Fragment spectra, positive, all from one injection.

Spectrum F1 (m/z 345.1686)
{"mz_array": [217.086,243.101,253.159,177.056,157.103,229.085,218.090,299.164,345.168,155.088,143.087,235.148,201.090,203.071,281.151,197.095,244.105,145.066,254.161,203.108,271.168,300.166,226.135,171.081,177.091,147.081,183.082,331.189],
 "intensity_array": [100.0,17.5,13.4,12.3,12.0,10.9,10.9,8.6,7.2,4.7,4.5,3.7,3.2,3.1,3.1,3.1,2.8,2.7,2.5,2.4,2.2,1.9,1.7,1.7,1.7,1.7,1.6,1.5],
 "ion": ["C13H13O3+","C15H15O3+","C18H21O+ (C2H4O4 lost)","C10H9O3+","C12H13+","","","C19H23O3+ (CH2O2 lost)","precursor","","C11H11+","","","","","","","","","","","","","","","","",""]}
Result: Likely formula C20H24O5 ([M+H]+, ion C20H25O5+). Likely class: Prenol lipids. RT = 272 s.
Chance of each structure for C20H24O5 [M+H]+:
  CC(C(=O)O)c1ccc2c(c1)C(=O)CC1C(C)(C(=O)O)CCCC21C (in silico) 0.19
  CC1(C(=O)O)CCCC2(C)C3=C(CCC12)C(=O)C1=C(CC3)C(=O)OC1 0.05
  something else 0.76

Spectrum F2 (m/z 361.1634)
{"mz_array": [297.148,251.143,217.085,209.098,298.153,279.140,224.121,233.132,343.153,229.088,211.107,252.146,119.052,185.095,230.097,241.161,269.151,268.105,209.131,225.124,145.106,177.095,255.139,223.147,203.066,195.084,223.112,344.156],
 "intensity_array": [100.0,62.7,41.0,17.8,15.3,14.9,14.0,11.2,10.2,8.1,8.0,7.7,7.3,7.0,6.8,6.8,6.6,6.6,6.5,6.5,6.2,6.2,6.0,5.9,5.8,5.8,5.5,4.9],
 "ion": ["C19H21O3+ (CH2O2 + H2O lost)","C18H19O+","","C15H13O+","","C19H19O2+ (CH6O4 lost)","C16H16O+•","","","C14H13O3+","","","","","","C17H21O+","","","","","","","C17H19O2+","","","","C16H15O+",""]}
Result: Likely formula C20H24O6 ([M+H]+, ion C20H25O6+). RT = 214 s

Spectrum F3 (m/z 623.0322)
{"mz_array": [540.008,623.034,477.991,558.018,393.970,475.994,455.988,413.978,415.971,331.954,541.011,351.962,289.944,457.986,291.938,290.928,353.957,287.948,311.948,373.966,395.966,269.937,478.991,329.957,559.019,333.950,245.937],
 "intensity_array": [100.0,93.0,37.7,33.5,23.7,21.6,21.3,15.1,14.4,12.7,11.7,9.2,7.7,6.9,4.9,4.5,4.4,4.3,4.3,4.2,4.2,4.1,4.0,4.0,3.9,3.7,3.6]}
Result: Unknown. RT = 294 s

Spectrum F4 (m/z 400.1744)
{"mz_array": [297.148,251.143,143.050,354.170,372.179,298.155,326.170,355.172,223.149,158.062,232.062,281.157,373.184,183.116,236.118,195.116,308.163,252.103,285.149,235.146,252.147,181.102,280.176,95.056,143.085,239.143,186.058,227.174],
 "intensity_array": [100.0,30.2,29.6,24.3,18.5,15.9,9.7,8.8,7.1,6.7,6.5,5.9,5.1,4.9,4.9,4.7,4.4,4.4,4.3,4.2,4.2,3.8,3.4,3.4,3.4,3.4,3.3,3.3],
 "ion": ["C19H21O3+","C18H19O+","C10H7O+","C21H24NO4+ (CH2O2 lost)","","","","","C17H19+","","C12H10NO4+","","","","","","","C16H14NO2+","C18H21O3+","","","","","","","","",""]}
Result: Ion formula C22H26NO6+; adduct and structure open. RT = 234 s

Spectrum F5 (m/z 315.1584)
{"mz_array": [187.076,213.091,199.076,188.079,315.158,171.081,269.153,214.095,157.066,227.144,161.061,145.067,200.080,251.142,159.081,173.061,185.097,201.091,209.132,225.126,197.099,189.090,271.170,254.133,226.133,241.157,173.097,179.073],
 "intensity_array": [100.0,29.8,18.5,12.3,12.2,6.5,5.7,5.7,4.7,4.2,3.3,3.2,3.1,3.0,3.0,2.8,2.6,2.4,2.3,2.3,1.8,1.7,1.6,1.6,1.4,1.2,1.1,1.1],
 "ion": ["C12H11O2+","C14H13O2+","C13H11O2+","","precursor","C12H11O+","C18H21O2+ (CH2O2 lost)","","C11H9O+","C16H19O+ (C3H4O3 lost)","","","","","","","","","","","","","","","","","",""]}
Result: Ion formula C19H23O4+; adduct and structure open. Likely class: Prenol lipids. RT = 280 s

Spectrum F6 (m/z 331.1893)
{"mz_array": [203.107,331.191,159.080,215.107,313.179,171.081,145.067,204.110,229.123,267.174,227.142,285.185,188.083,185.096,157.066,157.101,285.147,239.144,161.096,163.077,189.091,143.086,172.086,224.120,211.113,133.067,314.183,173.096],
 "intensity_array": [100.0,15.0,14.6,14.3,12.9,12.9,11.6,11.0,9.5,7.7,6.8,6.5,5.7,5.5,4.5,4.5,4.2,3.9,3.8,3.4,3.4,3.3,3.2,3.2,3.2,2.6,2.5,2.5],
 "ion": ["C13H15O2+","precursor","C11H11O+","C14H15O2+","C20H25O3+ (H2O lost)","C12H11O+","","","C15H17O2+","C19H23O+ (CH2O2 + H2O lost)","","C19H25O2+ (CH2O2 lost)","","","C11H9O+","C12H13+","","","","","","","","","","","",""]}
Result: Ion formula C20H27O4+; adduct and structure open. Likely class: Prenol lipids. RT = 275 s

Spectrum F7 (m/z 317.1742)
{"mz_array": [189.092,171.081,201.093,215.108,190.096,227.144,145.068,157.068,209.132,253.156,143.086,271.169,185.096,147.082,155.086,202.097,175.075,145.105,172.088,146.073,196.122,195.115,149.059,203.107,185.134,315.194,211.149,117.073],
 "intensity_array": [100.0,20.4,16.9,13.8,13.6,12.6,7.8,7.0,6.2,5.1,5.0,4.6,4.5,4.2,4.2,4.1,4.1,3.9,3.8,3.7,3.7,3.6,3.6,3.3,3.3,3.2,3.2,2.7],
 "ion": ["C12H13O2+","C12H11O+","C13H13O2+","C14H15O2+","","C16H19O+ (C3H6O3 lost)","","","C16H17+","","","C18H23O2+ (CH2O2 lost)","","C10H11O+","","","C11H11O2+","","","","","","C9H9O2+","C13H15O2+","","","",""]}
Result: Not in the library, but it fragments like 1,4a-dimethyl-9-oxo-7-propan-2-yl-3,4,10,10a-tetrahydro-2H-phenanthrene-1-carboxylic acid (CC(C)c1ccc2c(c1)C(=O)CC1C(C)(C(=O)O)CCCC21C) offset by +1.9793 = +O -CH2. Ion C19H25O4+, neutral C19H24O4. The scaffold is a hypothesis. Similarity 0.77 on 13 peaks. RT = 263 s

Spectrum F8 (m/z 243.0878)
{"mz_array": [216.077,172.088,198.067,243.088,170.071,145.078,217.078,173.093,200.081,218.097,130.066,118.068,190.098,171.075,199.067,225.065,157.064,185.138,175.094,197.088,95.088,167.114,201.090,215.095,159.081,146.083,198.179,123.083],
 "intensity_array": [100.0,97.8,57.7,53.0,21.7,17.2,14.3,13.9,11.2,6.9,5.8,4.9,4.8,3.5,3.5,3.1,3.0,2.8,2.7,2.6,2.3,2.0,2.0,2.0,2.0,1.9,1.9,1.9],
 "ion": ["C11H10N3O2+ (HCN lost)","C10H10N3+ (C2HNO2 lost)","C11H8N3O+ (CH3NO lost)","precursor","","C9H9N2+ (C3H2N2O2 lost)","","","","","C9H8N+","","","","","","","","","","","","","","","","",""]}
Result: Level 2: lumichrome | C12H10N4O2 | [M+H]+ | Cc1cc2nc3nc(O)nc(O)c3nc2cc1C. Class: Organoheterocyclic compounds / Pteridines and derivatives. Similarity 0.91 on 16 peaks. RT = 200 s

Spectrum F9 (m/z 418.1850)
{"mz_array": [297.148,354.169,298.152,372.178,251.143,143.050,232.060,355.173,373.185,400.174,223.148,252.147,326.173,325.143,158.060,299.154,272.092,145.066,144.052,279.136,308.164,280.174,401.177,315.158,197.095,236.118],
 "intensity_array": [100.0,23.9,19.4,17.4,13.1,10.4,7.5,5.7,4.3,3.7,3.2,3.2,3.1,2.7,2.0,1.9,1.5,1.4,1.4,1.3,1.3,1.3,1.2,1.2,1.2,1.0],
 "ion": ["C19H21O3+","C18H26O7+•","","","C18H19O+","C10H7O+","C12H10NO4+","","","","","","","","","","","","","","","","","","",""]}
Result: Ion formula C22H28NO7+; adduct and structure open. RT = 234 s

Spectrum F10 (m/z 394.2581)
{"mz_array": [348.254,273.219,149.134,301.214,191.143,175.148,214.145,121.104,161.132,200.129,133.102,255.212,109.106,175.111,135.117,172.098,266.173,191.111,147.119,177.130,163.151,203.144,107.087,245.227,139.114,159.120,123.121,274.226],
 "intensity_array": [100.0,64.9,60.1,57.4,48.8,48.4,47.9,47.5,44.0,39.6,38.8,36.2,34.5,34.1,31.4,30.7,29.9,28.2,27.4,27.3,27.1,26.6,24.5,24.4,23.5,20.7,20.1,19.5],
 "ion": ["C21H34NO3+ (CH2O2 lost)","","C11H17+","","C13H19O+","C13H19+","C11H20NO3+","","C12H17+","C10H18NO3+","C10H13+","C19H27+","","","C10H15+","C8H14NO3+","","","","","","C14H19O+","C8H11+","C18H29+","","","",""]}
Result: Likely formula C22H35NO5 ([M+H]+, ion C22H36NO5+). RT = 294 s

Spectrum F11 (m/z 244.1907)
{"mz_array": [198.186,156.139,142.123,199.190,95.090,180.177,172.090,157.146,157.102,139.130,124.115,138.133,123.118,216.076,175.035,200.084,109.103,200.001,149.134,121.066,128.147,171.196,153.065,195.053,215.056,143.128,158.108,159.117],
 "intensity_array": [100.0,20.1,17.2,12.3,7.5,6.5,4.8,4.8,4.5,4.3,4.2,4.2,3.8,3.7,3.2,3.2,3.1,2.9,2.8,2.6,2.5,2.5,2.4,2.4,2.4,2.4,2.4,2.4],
 "ion": ["C12H24NO+ (CH2O2 lost)","C9H18NO+ (C4H8O2 lost)","C8H16NO+","","","C12H22N+ (CH2O2 + H2O lost)","","","","","","","","","","","","","","","","","","","","","",""]}
Result: Likely formula C13H25NO3 ([M+H]+, ion C13H26NO3+). Likely class: Carboxylic acids and derivatives. RT = 204 s

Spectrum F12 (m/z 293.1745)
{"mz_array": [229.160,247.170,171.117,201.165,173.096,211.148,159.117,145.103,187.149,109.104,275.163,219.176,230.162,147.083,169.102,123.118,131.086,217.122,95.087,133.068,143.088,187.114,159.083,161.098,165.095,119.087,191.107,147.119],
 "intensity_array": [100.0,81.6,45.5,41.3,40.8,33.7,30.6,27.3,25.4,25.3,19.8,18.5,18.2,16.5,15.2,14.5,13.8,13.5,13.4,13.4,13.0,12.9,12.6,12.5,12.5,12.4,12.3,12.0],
 "ion": ["C16H21O+ (CH2O2 + H2O lost)","C16H23O2+ (CH2O2 lost)","C13H15+","C15H21+ (C2H4O4 lost)","C12H13O+","C16H19+ (CH6O4 lost)","C12H15+","C11H13+","C14H19+","","","C15H23O+ (C2H2O3 lost)","","","","C9H15+","C10H11+","C14H17O2+ (C3H8O2 lost)","","","","C13H15O+","","C11H13O+","","C9H11+","C12H15O2+","C11H15+"]}
Result: Likely formula C17H24O4 ([M+H]+, ion C17H25O4+). RT = 243 s.
Chance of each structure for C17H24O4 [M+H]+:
  Aquilarabietic acid K, CC1(C(=O)O)CCCC2(C)C3CCC(=O)CC3C(=O)CC12 0.37
  CC1(C(=O)O)CCCC2(C)C3CCC(=O)C(O)=C3CCC12 0.06
  CC1(C(=O)O)CCCC2(C)C1CCC13OC1C(=O)CCC23 0.04
  something else 0.53

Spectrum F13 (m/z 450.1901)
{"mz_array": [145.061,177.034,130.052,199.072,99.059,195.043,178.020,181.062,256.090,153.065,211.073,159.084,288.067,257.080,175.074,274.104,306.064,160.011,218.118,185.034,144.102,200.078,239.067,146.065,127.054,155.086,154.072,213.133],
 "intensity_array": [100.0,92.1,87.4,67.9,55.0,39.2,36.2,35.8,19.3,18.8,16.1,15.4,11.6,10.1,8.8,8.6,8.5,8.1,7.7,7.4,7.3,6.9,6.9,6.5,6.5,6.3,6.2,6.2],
 "ion": ["C5H9N2O3+","","C8H6N2+•","C8H11N2O4+","","","C8H6N2OS+•","C8H9N2O3+","C11H16N2O3S+•","","C9H11N2O4+","","C10H14N3O5S+","C7H17N2O6S+","","C10H16N3O6+","C11H16NO7S+","CH6NO8+","C13H16NO2+","","C7H14NO2+","","C10H11N2O5+","","","C12H11+","","C12H21OS+"]}
Result: Likely formula C18H31N3O8S ([M+H]+, ion C18H32N3O8S+). Likely class: Carboxylic acids and derivatives. RT = 170 s

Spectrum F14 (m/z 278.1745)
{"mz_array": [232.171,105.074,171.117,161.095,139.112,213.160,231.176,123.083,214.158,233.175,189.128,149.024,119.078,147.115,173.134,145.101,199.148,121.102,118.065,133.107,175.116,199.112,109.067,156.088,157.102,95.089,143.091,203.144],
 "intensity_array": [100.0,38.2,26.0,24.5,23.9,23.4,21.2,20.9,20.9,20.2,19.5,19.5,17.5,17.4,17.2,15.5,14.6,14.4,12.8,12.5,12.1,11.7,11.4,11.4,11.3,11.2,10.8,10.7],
 "ion": ["C15H22NO+ (CH2O2 lost)","","C13H15+","","C9H15O+","","","","","","C13H17O+ (C3H7NO2 lost)","C8H5O3+","","","C13H17+","C11H13+","C15H19+ (CH5NO3 lost)","C9H13+","C8H8N+","","","C14H15O+ (C2H9NO2 lost)","","","C12H13+","","","C14H19O+ (C2H5NO2 lost)"]}
Result: Likely formula C16H23NO3 ([M+H]+, ion C16H24NO3+). RT = 221 s

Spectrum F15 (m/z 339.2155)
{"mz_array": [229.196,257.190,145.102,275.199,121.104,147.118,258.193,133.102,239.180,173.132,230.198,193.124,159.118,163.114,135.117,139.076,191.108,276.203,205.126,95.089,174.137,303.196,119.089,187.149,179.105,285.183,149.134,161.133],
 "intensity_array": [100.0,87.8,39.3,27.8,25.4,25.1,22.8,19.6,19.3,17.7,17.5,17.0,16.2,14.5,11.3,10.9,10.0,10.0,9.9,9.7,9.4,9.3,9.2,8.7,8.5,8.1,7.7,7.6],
 "ion": ["C17H25+","C18H25O+ (CH6O4 lost)","C11H13+","","","C11H15+","","C10H13+","C18H23+","C13H17+","","C12H17O2+","C12H15+","","C10H15+","C8H11O2+","C12H15O2+","","","","","C19H27O3+ (2 H2O lost)","","C14H19+","","","C11H17+","C12H17+"]}
Result: Likely formula C19H30O5 ([M+H]+, ion C19H31O5+). RT = 275 s

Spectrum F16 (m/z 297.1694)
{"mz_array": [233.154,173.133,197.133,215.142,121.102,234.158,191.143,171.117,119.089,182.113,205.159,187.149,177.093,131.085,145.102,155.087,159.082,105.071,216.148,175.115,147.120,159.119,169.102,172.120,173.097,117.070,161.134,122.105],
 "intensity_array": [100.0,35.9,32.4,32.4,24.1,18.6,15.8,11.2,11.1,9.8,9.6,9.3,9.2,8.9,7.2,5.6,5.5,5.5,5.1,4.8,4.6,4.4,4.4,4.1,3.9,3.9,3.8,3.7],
 "ion": ["C15H21O2+ (CH2O2 + H2O lost)","C13H17+","C15H17+","","C9H13+","","C13H19O+","C13H15+","","","C14H21O+ (C2H4O4 lost)","C14H19+","C11H13O2+","C10H11+","C11H13+","C12H11+","C11H11O+","C8H9+","","","","C12H15+","C13H13+","","","","",""]}
Result: Likely formula C16H24O5 ([M+H]+, ion C16H25O5+). RT = 230 s

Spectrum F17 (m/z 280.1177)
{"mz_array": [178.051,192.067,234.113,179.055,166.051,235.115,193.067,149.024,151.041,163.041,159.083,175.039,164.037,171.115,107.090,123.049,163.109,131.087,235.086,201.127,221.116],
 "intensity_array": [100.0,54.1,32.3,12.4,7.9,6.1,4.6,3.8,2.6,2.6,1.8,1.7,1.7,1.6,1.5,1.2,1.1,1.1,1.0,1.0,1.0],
 "ion": ["C9H8NO3+","C10H10NO3+ (C4H8O2 lost)","C13H16NO3+ (CH2O2 lost)","","C8H8NO3+","","","","","","","","","","","","","","","",""]}
Result: Likely formula C14H17NO5 ([M+H]+, ion C14H18NO5+). Likely class: Carboxylic acids and derivatives. RT = 214 s.
Chance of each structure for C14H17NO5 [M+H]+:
  CC(C)CC(C(=O)O)N1Cc2c(O)cc(O)cc2C1=O (in silico) 0.22
  something else 0.78

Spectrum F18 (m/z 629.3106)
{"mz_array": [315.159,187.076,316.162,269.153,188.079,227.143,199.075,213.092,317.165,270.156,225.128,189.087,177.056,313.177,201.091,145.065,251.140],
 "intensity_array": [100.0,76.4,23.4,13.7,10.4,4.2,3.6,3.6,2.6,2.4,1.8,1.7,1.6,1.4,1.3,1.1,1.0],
 "ion": ["C19H23O4+","C12H11O2+","","","","C16H19O+","","","","","","","","","","",""]}
Result: Ion formula C38H45O8+; adduct and structure open. Likely class: Prenol lipids. RT = 279 s

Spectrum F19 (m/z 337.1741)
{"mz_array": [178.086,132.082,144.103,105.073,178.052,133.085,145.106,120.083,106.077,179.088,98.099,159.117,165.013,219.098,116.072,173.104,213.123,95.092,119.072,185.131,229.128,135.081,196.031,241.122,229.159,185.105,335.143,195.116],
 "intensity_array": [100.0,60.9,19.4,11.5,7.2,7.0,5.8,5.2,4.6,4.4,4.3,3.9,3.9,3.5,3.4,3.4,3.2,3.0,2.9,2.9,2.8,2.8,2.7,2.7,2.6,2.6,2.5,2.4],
 "ion": ["C10H12NO2+","C9H10N+","C7H14NO2+","","C9H8NO3+","","","","","","","","","","","","","","","","","","","","","","",""]}
Result: Likely formula C17H24N2O5 ([M+H]+, ion C17H25N2O5+). Likely class: Carboxylic acids and derivatives. RT = 170 s.
Chance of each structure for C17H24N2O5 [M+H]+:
  CC(C)CC(NC(=O)C(Cc1ccccc1)NCC(=O)O)C(=O)O 0.49
  CC(C)CC(NC(=O)CNC(Cc1ccccc1)C(=O)O)C(=O)O (in silico) 0.05
  something else 0.46

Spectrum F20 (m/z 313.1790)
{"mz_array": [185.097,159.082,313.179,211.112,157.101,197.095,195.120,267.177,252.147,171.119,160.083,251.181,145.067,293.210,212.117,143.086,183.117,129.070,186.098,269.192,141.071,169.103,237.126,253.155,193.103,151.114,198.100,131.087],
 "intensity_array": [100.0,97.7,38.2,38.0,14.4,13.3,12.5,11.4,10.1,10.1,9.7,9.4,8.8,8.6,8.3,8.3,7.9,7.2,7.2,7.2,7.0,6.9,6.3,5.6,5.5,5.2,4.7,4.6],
 "ion": ["C13H13O+","C11H11O+","precursor","C15H15O+","C12H13+","","","C19H23O+ (CH2O2 lost)","","","","C19H23+ (CH2O3 lost)","","","","C11H11+","C14H15+","C10H9+","","C19H25O+ (CO2 lost)","C11H9+","C13H13+","","","C15H13+","","","C10H11+"]}
Result: Ion formula C20H25O3+; adduct and structure open. Likely class: Prenol lipids. RT = 274 s

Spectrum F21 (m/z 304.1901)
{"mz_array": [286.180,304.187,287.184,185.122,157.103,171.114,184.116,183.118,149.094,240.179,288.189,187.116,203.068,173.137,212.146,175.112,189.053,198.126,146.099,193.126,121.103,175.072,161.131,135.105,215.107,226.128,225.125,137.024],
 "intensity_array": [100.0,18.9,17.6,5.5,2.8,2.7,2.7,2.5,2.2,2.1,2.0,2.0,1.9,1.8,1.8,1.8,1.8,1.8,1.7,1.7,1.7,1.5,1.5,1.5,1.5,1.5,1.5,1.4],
 "ion": ["C18H24NO2+ (H2O lost)","","","","","","","","","","","","","","","","","","","","","","","","","","",""]}
Result: Ion formula C18H26NO3+; adduct and structure open. RT = 195 s

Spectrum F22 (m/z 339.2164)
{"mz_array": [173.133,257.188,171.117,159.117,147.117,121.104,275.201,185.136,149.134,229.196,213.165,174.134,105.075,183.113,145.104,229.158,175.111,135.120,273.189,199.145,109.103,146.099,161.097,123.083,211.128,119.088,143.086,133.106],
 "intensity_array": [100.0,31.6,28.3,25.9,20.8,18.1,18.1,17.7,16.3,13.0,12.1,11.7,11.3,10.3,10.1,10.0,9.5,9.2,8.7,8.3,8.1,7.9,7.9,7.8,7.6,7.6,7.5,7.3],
 "ion": ["C13H17+","","C13H15+","C12H15+","C11H15+","","C18H27O2+ (CH2O2 + H2O lost)","","C11H17+","C17H25+","C16H21+","","","","","","","","","","","","C11H13O+","","","","C11H11+",""]}
Result: Likely formula C19H30O5 ([M+H]+, ion C19H31O5+). RT = 242 s

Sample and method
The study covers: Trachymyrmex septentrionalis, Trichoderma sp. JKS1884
Acquired on: maXis
Material: fungus garden
Extract: dichloromethane:methanol 2:1
Treatment: untreated (dry)
Time: day 0
Title: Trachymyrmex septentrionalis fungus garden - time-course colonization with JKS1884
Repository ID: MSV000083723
